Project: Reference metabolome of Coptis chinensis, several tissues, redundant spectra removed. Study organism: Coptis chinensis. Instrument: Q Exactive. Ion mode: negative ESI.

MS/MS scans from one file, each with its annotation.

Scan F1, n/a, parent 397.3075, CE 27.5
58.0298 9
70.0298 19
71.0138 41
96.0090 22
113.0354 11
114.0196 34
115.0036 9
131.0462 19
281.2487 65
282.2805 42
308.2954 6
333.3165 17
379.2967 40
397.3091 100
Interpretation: The ion is C22H41N2O4-. Confidence 0.91.
Peaks: 58.0298 C2H4NO- | 70.0298 C3H4NO- | 71.0138 C3H3O2- | 96.0090 C4H2NO2- | 113.0354 C4H5N2O2- | 114.0196 C4H4NO3- | 115.0036 C4H3O4- | 131.0462 C4H7N2O3- | 281.2487 C18H33O2- | 282.2805 C18H36NO- | 308.2954 C20H38NO- loss of C2H3NO3 | 379.2967 C22H39N2O3- loss of H2O | 397.3091 C22H41N2O4- (precursor)

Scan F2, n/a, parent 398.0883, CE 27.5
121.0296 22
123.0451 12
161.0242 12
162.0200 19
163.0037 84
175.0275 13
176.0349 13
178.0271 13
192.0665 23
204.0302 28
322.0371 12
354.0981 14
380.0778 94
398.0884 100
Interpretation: The ion is C20H16NO8-. Confidence 1.00.
Peaks: 121.0296 C7H5O2- | 123.0451 C7H7O2- | 161.0242 C9H5O3- | 175.0275 C9H5NO3-• | 176.0349 C9H6NO3- | 178.0271 C9H6O4-• | 192.0665 C10H10NO3- | 204.0302 C10H6NO4- | 354.0981 C19H16NO6- loss of CO2 | 380.0778 C20H14NO7- loss of H2O | 398.0884 C20H16NO8- (precursor)

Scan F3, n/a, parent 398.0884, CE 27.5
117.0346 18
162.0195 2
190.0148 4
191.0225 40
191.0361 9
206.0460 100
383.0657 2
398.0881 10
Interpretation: The ion is C20H16NO8-. Confidence 0.95.
Peaks: 117.0346 C8H5O- | 191.0225 C9H5NO4-• | 191.0361 C10H7O4- | 206.0460 C10H8NO4- | 398.0881 C20H16NO8- (precursor)

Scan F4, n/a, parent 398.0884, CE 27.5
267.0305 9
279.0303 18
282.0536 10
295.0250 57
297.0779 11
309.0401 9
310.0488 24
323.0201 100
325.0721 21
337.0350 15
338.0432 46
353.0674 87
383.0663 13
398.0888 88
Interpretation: The ion is C20H16NO8-. Confidence 0.99.
Peaks: 282.0536 C16H10O5-• | 297.0779 C17H13O5- | 309.0401 C17H9O6- loss of C3H7NO2 | 310.0488 C17H10O6-• | 325.0721 C18H13O6- loss of C2H3NO2 | 338.0432 C18H10O7-• | 353.0674 C19H13O7- loss of CH3NO | 383.0663 C19H13NO8-• | 398.0888 C20H16NO8- (precursor)

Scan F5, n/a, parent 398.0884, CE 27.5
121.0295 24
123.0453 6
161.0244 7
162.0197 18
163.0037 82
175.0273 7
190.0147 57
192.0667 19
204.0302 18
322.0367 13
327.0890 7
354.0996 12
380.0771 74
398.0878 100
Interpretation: The ion is C20H16NO8-. Confidence 1.00.
Peaks: 121.0295 C7H5O2- | 123.0453 C7H7O2- | 161.0244 C9H5O3- | 192.0667 C10H10NO3- | 204.0302 C10H6NO4- | 327.0890 C18H15O6- loss of C2HNO2 | 354.0996 C19H16NO6- loss of CO2 | 380.0771 C20H14NO7- loss of H2O | 398.0878 C20H16NO8- (precursor)

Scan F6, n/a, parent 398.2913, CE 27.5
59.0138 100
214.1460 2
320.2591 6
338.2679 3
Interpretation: The ion is C22H40NO5-. Confidence 0.99.
Peaks: 59.0138 C2H3O2- | 320.2591 C20H34NO2- loss of C2H6O3

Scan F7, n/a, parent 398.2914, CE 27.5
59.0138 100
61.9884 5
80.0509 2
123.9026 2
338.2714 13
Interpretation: The ion is C22H40NO5-. Confidence 0.99.
Peaks: 59.0138 C2H3O2- | 338.2714 C20H36NO3- loss of C2H4O2

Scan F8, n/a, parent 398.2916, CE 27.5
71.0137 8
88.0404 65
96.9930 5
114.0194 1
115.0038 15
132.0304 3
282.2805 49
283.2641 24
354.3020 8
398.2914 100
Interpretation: The ion is C22H40NO5-. Confidence 0.99.
Peaks: 71.0137 C3H3O2- | 88.0404 C3H6NO2- | 96.9930 C4HO3- | 115.0038 C4H3O4- | 132.0304 C4H6NO4- | 282.2805 C18H36NO- | 283.2641 C18H35O2- | 354.3020 C21H40NO3- loss of CO2 | 398.2914 C22H40NO5- (precursor)

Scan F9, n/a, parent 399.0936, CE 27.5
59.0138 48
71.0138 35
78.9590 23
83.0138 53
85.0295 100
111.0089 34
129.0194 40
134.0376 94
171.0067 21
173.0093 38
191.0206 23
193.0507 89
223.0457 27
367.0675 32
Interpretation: Ion C17H19O11-, likely [M-H]- of C17H20O11; structure open. Confidence 0.98.
Peaks: 59.0138 C2H3O2- | 71.0138 C3H3O2- | 83.0138 C4H3O2- | 85.0295 C4H5O2- | 111.0089 C5H3O3- | 129.0194 C5H5O4- | 134.0376 C8H6O2-• | 173.0093 C6H5O6- | 191.0206 C6H7O7- | 193.0507 C10H9O4- | 223.0457 C7H11O8- | 367.0675 C16H15O10- loss of CH4O
Structure candidates for C17H20O11 [M-H]-, most likely first: COc1cc(C=CC(=O)OC(C(=O)O)C(O)C(OC)C(O)C(=O)O)ccc1O, p=10% | COC(=O)C(OC(=O)C=Cc1ccc(O)c(OC)c1)C(O)C(O)C(O)C(=O)O (in silico), p=8% | none of these, p=82%

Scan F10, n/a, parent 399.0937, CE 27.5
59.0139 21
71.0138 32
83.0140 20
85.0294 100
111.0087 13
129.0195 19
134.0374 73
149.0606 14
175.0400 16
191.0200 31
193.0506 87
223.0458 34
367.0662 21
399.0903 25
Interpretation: Ion C17H19O11-, likely [M-H]- of C17H20O11; structure open. Confidence 0.99.
Peaks: 59.0139 C2H3O2- | 71.0138 C3H3O2- | 83.0140 C4H3O2- | 85.0294 C4H5O2- | 111.0087 C5H3O3- | 129.0195 C5H5O4- | 134.0374 C8H6O2-• | 149.0606 C9H9O2- | 175.0400 C10H7O3- | 191.0200 C6H7O7- | 193.0506 C10H9O4- | 223.0458 C7H11O8- | 367.0662 C16H15O10- loss of CH4O | 399.0903 C17H19O11- (precursor)
Structure candidates for C17H20O11 [M-H]-, most likely first: COc1cc(C=CC(=O)OC(C(=O)O)C(O)C(OC)C(O)C(=O)O)ccc1O, p=10% | COC(=O)C(OC(=O)C=Cc1ccc(O)c(OC)c1)C(O)C(O)C(O)C(=O)O (in silico), p=8% | none of these, p=82%

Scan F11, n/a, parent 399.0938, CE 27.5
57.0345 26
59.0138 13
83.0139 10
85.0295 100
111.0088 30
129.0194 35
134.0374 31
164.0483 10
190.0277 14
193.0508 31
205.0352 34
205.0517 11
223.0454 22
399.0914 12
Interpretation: The ion is C17H19O11-. Confidence 1.00.
Peaks: 57.0345 C3H5O- | 59.0138 C2H3O2- | 83.0139 C4H3O2- | 85.0295 C4H5O2- | 111.0088 C5H3O3- | 129.0194 C5H5O4- | 134.0374 C8H6O2-• | 190.0277 C10H6O4-• | 193.0508 C10H9O4- | 205.0352 C7H9O7- | 205.0517 C11H9O4- | 223.0454 C7H11O8- | 399.0914 C17H19O11- (precursor)

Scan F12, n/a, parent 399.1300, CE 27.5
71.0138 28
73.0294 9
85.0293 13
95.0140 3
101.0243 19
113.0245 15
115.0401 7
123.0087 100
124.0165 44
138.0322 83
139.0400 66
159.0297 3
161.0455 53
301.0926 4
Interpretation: Ion C18H23O10-, likely [M-H]- of C18H24O10; structure open. Likely class: Saccharolipids. Confidence 0.90.
Peaks: 71.0138 C3H3O2- | 73.0294 C3H5O2- | 85.0293 C4H5O2- | 101.0243 C4H5O3- | 113.0245 C5H5O3- | 115.0401 C5H7O3- | 124.0165 C6H4O3-• | 138.0322 C7H6O3-• | 139.0400 C7H7O3- | 161.0455 C6H9O5-

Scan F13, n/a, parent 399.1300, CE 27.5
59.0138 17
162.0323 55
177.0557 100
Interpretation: Tentative composition C18H23O10-. Confidence 0.78.
Peaks: 59.0138 C2H3O2- | 162.0323 C9H6O3-• | 177.0557 C10H9O3-

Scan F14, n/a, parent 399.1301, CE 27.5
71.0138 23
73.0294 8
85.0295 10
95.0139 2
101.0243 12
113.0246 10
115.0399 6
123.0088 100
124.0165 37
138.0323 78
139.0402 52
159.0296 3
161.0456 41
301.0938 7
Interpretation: Ion C18H23O10-, likely [M-H]- of C18H24O10; structure open. Confidence 0.90.
Peaks: 71.0138 C3H3O2- | 73.0294 C3H5O2- | 85.0295 C4H5O2- | 101.0243 C4H5O3- | 113.0246 C5H5O3- | 115.0399 C5H7O3- | 124.0165 C6H4O3-• | 138.0323 C7H6O3-• | 139.0402 C7H7O3- | 161.0456 C6H9O5- | 301.0938 C13H17O8- loss of C5H6O2

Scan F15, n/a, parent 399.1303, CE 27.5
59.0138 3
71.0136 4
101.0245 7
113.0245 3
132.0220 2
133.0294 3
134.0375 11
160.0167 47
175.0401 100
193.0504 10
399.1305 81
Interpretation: Ion C18H23O10-, likely [M-H]- of C18H24O10; structure open. Confidence 0.99.
Peaks: 71.0136 C3H3O2- | 101.0245 C4H5O3- | 134.0375 C8H6O2-• | 175.0401 C10H7O3- | 193.0504 C10H9O4- | 399.1305 C18H23O10- (precursor)
Structure candidates for C18H24O10 [M-H]-, most likely first: COc1cc(C=CC(=O)OCCOC2OC(CO)C(O)C(O)C2O)ccc1O (in silico), p=13% | none of these, p=87%

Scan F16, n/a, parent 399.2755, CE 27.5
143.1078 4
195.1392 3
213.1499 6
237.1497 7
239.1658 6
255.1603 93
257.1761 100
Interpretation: The ion is C22H39O6-. Confidence 0.99.
Peaks: 213.1499 C12H21O3- | 237.1497 C14H21O3- | 239.1658 C14H23O3- | 255.1603 C14H23O4- | 257.1761 C14H25O4-

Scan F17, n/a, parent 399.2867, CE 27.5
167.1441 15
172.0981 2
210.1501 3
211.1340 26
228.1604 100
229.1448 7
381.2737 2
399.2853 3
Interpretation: Ion C21H39N2O5-, likely [M-H]- of C21H40N2O5; structure open. Confidence 0.75.
Peaks: 167.1441 C11H19O- | 211.1340 C12H19O3- | 228.1604 C12H22NO3- | 229.1448 C12H21O4- | 399.2853 C21H39N2O5- (precursor)

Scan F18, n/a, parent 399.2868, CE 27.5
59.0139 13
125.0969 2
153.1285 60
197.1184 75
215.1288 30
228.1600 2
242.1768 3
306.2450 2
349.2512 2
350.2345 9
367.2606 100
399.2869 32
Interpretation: Precursor ion composition C21H39N2O5-; no structure assigned.
Peaks: 59.0139 C2H3O2- | 153.1285 C10H17O- | 197.1184 C11H17O3- | 215.1288 C11H19O4- | 350.2345 C20H32NO4- loss of CH7NO | 367.2606 C20H35N2O4- loss of CH4O | 399.2869 C21H39N2O5- (precursor)

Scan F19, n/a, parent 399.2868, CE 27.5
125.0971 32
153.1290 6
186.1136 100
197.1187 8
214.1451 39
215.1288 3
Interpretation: Precursor ion composition C21H39N2O5-; no structure assigned.
Peaks: 125.0971 C8H13O- | 153.1290 C10H17O- | 186.1136 C9H16NO3- | 197.1187 C11H17O3- | 214.1451 C11H20NO3-

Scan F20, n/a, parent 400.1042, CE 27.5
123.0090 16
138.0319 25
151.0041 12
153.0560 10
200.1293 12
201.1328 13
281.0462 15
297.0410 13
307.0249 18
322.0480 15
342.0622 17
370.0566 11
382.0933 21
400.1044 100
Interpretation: The ion is C20H18NO8-. Confidence 1.00.
Peaks: 138.0319 C7H6O3-• | 153.0560 C8H9O3- | 281.0462 C16H9O5- | 297.0410 C16H9O6- | 322.0480 C18H10O6-• | 342.0622 C17H12NO7- loss of C3H6O | 370.0566 C18H12NO8- loss of C2H6 | 382.0933 C20H16NO7- loss of H2O | 400.1044 C20H18NO8- (precursor)

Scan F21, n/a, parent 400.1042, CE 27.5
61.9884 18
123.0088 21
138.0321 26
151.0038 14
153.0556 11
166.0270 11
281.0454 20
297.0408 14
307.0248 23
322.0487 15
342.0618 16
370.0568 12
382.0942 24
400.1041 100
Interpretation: The ion is C20H18NO8-. Confidence 1.00.
Peaks: 138.0321 C7H6O3-• | 153.0556 C8H9O3- | 166.0270 C8H6O4-• | 281.0454 C16H9O5- | 297.0408 C16H9O6- | 322.0487 C18H10O6-• | 342.0618 C17H12NO7- loss of C3H6O | 370.0568 C18H12NO8- loss of C2H6 | 382.0942 C20H16NO7- loss of H2O | 400.1041 C20H18NO8- (precursor)

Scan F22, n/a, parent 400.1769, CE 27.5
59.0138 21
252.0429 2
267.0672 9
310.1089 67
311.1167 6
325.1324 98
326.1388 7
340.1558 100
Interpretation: The ion is C22H26NO6-. Confidence 0.96.
Peaks: 59.0138 C2H3O2- | 267.0672 C16H11O4- | 310.1089 C18H16NO4- loss of C4H10O2 | 325.1324 C19H19NO4-• | 326.1388 C19H20NO4- loss of C3H6O2 | 340.1558 C20H22NO4- loss of C2H4O2

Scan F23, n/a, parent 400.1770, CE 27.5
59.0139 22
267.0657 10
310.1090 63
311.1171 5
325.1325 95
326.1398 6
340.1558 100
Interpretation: The ion is C22H26NO6-. Confidence 0.96.
Peaks: 59.0139 C2H3O2- | 267.0657 C16H11O4- | 310.1090 C18H16NO4- loss of C4H10O2 | 325.1325 C19H19NO4-• | 326.1398 C19H20NO4- loss of C3H6O2 | 340.1558 C20H22NO4- loss of C2H4O2

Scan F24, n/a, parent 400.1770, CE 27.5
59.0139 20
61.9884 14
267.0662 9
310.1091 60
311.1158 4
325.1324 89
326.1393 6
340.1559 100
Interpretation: The ion is C22H26NO6-. Confidence 0.96.
Peaks: 59.0139 C2H3O2- | 267.0662 C16H11O4- | 310.1091 C18H16NO4- loss of C4H10O2 | 325.1324 C19H19NO4-• | 326.1393 C19H20NO4- loss of C3H6O2 | 340.1559 C20H22NO4- loss of C2H4O2

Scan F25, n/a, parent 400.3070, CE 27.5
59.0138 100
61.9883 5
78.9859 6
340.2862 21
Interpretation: The ion is C22H42NO5-. Confidence 0.99.
Peaks: 59.0138 C2H3O2- | 340.2862 C20H38NO3- loss of C2H4O2

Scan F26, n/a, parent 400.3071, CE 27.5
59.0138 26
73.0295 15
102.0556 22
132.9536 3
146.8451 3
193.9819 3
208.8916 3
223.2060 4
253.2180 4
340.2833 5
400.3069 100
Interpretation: The ion is C22H42NO5-. Confidence 0.99.
Peaks: 59.0138 C2H3O2- | 73.0295 C3H5O2- | 102.0556 C4H8NO2- | 223.2060 C15H27O- | 253.2180 C16H29O2- | 400.3069 C22H42NO5- (precursor)

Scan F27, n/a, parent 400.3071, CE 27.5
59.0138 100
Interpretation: The ion is C22H42NO5-. Confidence 0.95.
Peaks: 59.0138 C2H3O2-

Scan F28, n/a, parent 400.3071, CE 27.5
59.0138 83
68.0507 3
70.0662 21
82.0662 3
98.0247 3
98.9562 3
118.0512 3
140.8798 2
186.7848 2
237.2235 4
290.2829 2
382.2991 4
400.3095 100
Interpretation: Ion C22H42NO5-, likely [M-H]- of C22H43NO5; structure open. Confidence 0.94.
Peaks: 59.0138 C2H3O2- | 70.0662 C4H8N- | 237.2235 C16H29O- | 400.3095 C22H42NO5- (precursor)

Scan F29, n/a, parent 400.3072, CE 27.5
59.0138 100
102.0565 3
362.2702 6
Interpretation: The ion is C22H42NO5-. Confidence 0.97.
Peaks: 59.0138 C2H3O2-
Structure candidates for C22H43NO5 [M-H]-, most likely first: [(2R,3S,4R)-2-acetamido-3,4-dihydroxyoctadecyl] acetate, CCCCCCCCCCCCCCC(O)C(O)C(COC(C)=O)NC(C)=O, p=10% | none of these, p=90%

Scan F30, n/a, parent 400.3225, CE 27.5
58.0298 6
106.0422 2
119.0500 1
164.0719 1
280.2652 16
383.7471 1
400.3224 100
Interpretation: Ion C26H42NO2-, likely [M-H]- of C26H43NO2; structure open. Confidence 0.92.
Peaks: 58.0298 C2H4NO- | 106.0422 C7H6O-• | 119.0500 C8H7O- | 280.2652 C18H34NO- | 400.3224 C26H42NO2- (precursor)
